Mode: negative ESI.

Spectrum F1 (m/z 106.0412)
strong (>30%): 106.0413 [precursor]
medium (5-30%): 41.0146 65.0146 [C3HN2- loss of C2H3N]
weak (<5%): 64.0194 [C4H2N- loss of CH2N2] 70.0167
Interpretation: Likely formula C5H5N3 ([M-H]-, ion C5H4N3-). Elutes at 96 s. Energy setting: 77.
Chance of each structure for C5H5N3 [M-H]-: 5-ethynyl-1H-imidazol-2-amine, C#Cc1cnc(N)[nH]1: 0.11 | CC(CC#N)=NC#N (in silico): 0.04 | not listed: 0.85

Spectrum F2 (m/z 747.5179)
strong (>30%): 255.2331 [C16H31O2-] 281.2487 [C18H33O2-]
medium (5-30%): 78.9591 [O3P-] 152.9961 [C3H6O5P-] 253.2174 [C16H29O2-] 747.5140 [precursor]
weak (<5%): 171.0068 254.2213 282.2513 283.2630
Interpretation: Level 3: PG 16:0_18:1 | C40H77O10P | [M-H]-. Elutes at 97 s. Energy setting: 77.

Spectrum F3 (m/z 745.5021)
strong (>30%): 78.9591 [O3P-] 253.2174 [C16H29O2-] 281.2488 [C18H33O2-]
medium (5-30%): 152.9961 [C3H6O5P-] 279.2340 [C18H31O2-] 282.2522 283.2595
weak (<5%): 140.0124 171.0068 253.1829 253.2515 255.2346 281.2887 284.2661 509.2850 745.5014 [precursor]
Interpretation: Level 3: PG 16:1_18:1 | C40H75O10P | [M-H]-. Elutes at 97 s. Energy setting: 77.

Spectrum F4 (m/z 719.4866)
strong (>30%): 253.2174 [C16H29O2-] 255.2332 [C16H31O2-]
medium (5-30%): 78.9591 [O3P-] 152.9959 [C3H6O5P-] 281.2489 [C18H33O2-] 719.4858 [precursor]
weak (<5%): 171.0069 227.2018 256.2366 282.2523 283.2566 483.2753
Interpretation: Level 3: PG 16:0_16:1 | C38H73O10P | [M-H]-. Double-bond positions are not determined. Elutes at 97 s. Energy setting: 77.

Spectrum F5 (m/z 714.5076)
strong (>30%): 253.2175 [C16H29O2-] 281.2487 [C18H33O2-]
medium (5-30%): 78.9591 [O3P-] 140.0120 [C2H7NO4P-]
weak (<5%): 196.0382 [C5H11NO5P-] 279.2329
Interpretation: phosphatidylethanolamine; PE 16:1_18:1; C39H74NO8P; [M-H]-. Elutes at 99 s. Energy setting: 77.

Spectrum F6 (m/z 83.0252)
strong (>30%): 41.0146 83.0252 [precursor]
medium (5-30%): 40.0068 40.0193 [C2H2N- loss of HNCO] 65.0146 [C3HN2- loss of H2O] 68.0018 [C2N2O-•]
Interpretation: Likely formula C3H4N2O ([M-H]-, ion C3H3N2O-). Elutes at 99 s. Energy setting: 77.
Chance of each structure for C3H4N2O [M-H]-: N-cyanoacetamide, CC(=O)NC#N: 0.43 | not listed: 0.57

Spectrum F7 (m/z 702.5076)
strong (>30%): 255.2329 [C16H31O2-] 267.2331 [C17H31O2-]
medium (5-30%): 78.9591 [O3P-] 253.2178 [C16H29O2-]
weak (<5%): 140.0122 [C2H7NO4P-] 196.0385 269.2490 281.2477 452.2781
Interpretation: phosphatidylethanolamine; PE 16:0_17:1; C38H74NO8P; [M-H]-. Elutes at 100 s. Energy setting: 77.

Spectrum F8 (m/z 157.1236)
strong (>30%): 59.0139 [C2H3O2- loss of C7H14] 157.1235 [precursor]
medium (5-30%): 97.0653 [C6H9O- loss of C3H8O] 112.9230 113.0607 [C6H9O2- loss of C3H8] 113.0978 [C7H13O- loss of C2H4O] 130.0415 139.0771
Interpretation: Likely formula C9H18O2 ([M-H]-, ion C9H17O2-). Elutes at 100 s. Energy setting: 77.
Chance of each structure for C9H18O2 [M-H]-: 3,5,5-trimethyl-hexanoic acid, CC(CC(=O)O)CC(C)(C)C: 0.33 | Heptyl acetate, CCCCCCCOC(C)=O: 0.03 | not listed: 0.64

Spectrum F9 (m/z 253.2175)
strong (>30%): 253.2172 [precursor]
medium (5-30%): 61.0391 66.0100 209.1542 [C13H21O2- loss of C3H8]
Interpretation: Ion formula C16H29O2-; adduct and structure open. Possibly formed in the source. Elutes at 100 s. Energy setting: 77.

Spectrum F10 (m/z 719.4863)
strong (>30%): 78.9591 [O3P-] 253.2175 [C16H29O2-] 255.2332 [C16H31O2-]
medium (5-30%): 152.9961 [C3H6O5P-] 281.2491 [C18H33O2-]
weak (<5%): 171.0068 227.2019 282.2528 283.2574 483.2715 719.4870 [precursor]
Interpretation: [M-H]- of PG 16:0_16:1, C38H73O10P (rule-based lipid annotation). Elutes at 100 s. Energy setting: 77.

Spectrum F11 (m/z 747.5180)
strong (>30%): 255.2330 [C16H31O2-] 281.2487 [C18H33O2-]
medium (5-30%): 78.9591 [O3P-] 152.9959 [C3H6O5P-] 253.2169 [C16H29O2-]
weak (<5%): 171.0076 254.2204 282.2522 283.2653 483.2736 747.5149 [precursor]
Interpretation: Level 3: PG 16:0_18:1 | C40H77O10P | [M-H]-. Elutes at 100 s. Energy setting: 77.

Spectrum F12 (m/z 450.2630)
strong (>30%): 253.2176 [C16H29O2-]
medium (5-30%): 78.9591 [O3P-]
weak (<5%): 196.0383
Interpretation: Lipid: LPE 16:1 (C21H42NO7P, [M-H]-). Elutes at 101 s. Energy setting: 77.

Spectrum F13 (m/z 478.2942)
strong (>30%): 281.2489 [C18H33O2-]
medium (5-30%): 78.9592 [O3P-] 196.0383 [C5H11NO5P-]
weak (<5%): 140.0124 214.0486
Interpretation: lysophosphatidylethanolamine; LPE 18:1; C23H46NO7P; [M-H]-. Elutes at 101 s. Energy setting: 77.

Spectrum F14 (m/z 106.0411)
strong (>30%): 106.0413 [precursor]
medium (5-30%): 41.0146 64.0194 [C4H2N- loss of CH2N2] 65.0146 [C3HN2- loss of C2H3N]
weak (<5%): 79.0307
Interpretation: Ion formula C5H4N3-; adduct and structure open. Elutes at 101 s. Energy setting: 77.

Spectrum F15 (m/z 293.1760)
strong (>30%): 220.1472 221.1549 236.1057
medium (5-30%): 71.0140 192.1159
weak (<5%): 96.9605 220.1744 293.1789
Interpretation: Unknown. Elutes at 101 s. Energy setting: 77.

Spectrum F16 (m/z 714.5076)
strong (>30%): 253.2174 [C16H29O2-] 281.2486 [C18H33O2-]
medium (5-30%): 78.9591 [O3P-] 140.0119 [C2H7NO4P-]
weak (<5%): 196.0381 279.2326 [C18H31O2-]
Interpretation: Fragments are those of a phosphatidylethanolamine. Mass fits PE 16:1_18:1, C39H74NO8P, as [M-H]-. Elutes at 102 s. Energy setting: 77.

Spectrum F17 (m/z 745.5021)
strong (>30%): 253.2175 [C16H29O2-] 281.2487 [C18H33O2-]
medium (5-30%): 78.9591 [O3P-] 152.9959 [C3H6O5P-] 279.2329 [C18H31O2-] 282.2522
weak (<5%): 171.0067 253.1672 255.2321 281.2890 283.2578 509.2865 745.5027 [precursor]
Interpretation: Fragments are those of a phosphatidylglycerol (or its isomer BMP). Mass fits PG 16:1_18:1, C40H75O10P, as [M-H]-. Elutes at 102 s. Energy setting: 77.

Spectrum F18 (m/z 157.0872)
strong (>30%): 59.0140 [C2H3O2- loss of C6H10O] 130.0418 157.0880 [precursor]
medium (5-30%): 94.0433 [C6H6O-•] 112.9218 113.0614 [C6H9O2- loss of C2H4O]
Interpretation: Ion formula C8H13O3-; adduct and structure open. Elutes at 102 s. Energy setting: 77.

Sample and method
Sample origin: Escherichia coli
MS platform: Thermo Orbitrap Exploris 240
This injection: strain: clinical isolate; time: 0 h; material: bacterial cell pellet; dose: 4x MIC
Study: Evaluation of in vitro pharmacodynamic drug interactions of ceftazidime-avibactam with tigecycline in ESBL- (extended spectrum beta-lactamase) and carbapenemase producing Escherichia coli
